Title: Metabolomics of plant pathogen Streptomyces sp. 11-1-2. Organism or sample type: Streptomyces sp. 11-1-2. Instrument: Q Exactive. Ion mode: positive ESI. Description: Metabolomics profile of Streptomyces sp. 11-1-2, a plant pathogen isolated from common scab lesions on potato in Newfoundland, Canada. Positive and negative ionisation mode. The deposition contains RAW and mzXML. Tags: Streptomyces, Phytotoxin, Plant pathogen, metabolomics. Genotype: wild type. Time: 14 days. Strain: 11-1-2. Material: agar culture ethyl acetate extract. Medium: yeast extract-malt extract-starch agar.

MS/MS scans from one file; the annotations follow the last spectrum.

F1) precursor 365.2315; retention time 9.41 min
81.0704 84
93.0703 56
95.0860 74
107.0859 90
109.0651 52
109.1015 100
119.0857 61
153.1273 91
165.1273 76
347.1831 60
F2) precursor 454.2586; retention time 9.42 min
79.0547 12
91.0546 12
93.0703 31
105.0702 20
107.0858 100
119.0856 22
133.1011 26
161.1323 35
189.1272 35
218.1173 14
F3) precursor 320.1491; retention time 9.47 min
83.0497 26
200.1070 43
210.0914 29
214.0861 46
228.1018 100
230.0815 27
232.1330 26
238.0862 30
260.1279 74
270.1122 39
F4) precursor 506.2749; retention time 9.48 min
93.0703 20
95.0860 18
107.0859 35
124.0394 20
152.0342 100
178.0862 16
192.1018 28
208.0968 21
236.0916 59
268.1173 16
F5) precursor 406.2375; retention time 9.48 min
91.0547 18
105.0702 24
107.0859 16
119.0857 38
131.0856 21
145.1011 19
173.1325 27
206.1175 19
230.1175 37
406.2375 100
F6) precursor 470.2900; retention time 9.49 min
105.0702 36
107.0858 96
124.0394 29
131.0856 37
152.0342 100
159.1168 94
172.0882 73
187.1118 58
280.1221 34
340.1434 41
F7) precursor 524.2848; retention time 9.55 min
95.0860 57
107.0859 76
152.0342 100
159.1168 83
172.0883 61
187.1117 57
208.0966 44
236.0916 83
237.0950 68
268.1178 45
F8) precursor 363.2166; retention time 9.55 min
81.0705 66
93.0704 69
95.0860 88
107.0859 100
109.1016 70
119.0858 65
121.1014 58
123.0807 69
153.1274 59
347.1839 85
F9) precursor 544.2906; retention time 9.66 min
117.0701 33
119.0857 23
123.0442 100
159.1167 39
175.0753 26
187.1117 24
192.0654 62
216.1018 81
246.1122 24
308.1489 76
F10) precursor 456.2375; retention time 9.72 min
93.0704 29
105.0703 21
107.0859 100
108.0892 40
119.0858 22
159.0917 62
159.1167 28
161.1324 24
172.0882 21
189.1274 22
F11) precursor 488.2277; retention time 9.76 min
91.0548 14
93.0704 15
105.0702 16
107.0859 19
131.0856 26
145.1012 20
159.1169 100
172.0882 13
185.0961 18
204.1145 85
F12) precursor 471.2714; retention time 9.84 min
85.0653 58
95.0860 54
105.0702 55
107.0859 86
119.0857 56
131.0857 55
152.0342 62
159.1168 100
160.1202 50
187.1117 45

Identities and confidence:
F1 (365.2315): Fragments: 165.1273 C11H17O+, 153.1273 C10H17O+, 109.1015 C8H13+, 107.0859 C8H11+, 95.0860 C7H11+, 81.0704 C6H9+. The ion is C21H33O5+. Confidence 1.00.
F2 (454.2586): Tentative composition C27H36NO5+. This ion alone may not settle the call. Confidence 0.77.
F3 (320.1491): Assigned ions: 260.1279 C15H18NO3+, 228.1018 C14H14NO2+. C17H22NO5+; most likely C17H21NO5 as [M+H]+. No structure assigned. Confidence 0.84.
F4 (506.2749): C27H40NO8+; most likely C27H39NO8 as [M+H]+. No structure assigned.
Structure candidates for C27H39NO8 [M+H]+, most likely first: COC1CCC=C(C)C(=O)NC2=CC(=O)C(O)=C(CC(C)CC(OC)C(O)C(C)C=C(C)C1O)C2=O (in silico) (12%) | other (88%)
F5 (406.2375): Tentative composition C26H32NO3+. Confidence 0.79.
F6 (470.2900): Peaks explained: 187.1118 C13H15O+, 159.1168 C12H15+, 152.0342 C7H6NO3+, 131.0856 C10H11+, 107.0858 C8H11+, 105.0702 C8H9+. Tentative composition C28H40NO5+. Confidence 0.60.
F7 (524.2848): Peaks explained: 159.1168 C12H15+, 152.0342 C7H6NO3+. The ion is C27H42NO9+. Confidence 0.93.
F8 (363.2166): C21H31O5+; most likely C21H30O5 as [M+H]+. No structure assigned.
F9 (544.2906): The ion is C30H42NO8+.
F10 (456.2375): The ion is C26H34NO6+.
F11 (488.2277): Formula only (level 4): ion C26H34NO8+; adduct uncertain.
F12 (471.2714): The ion is C26H40NaO6+.
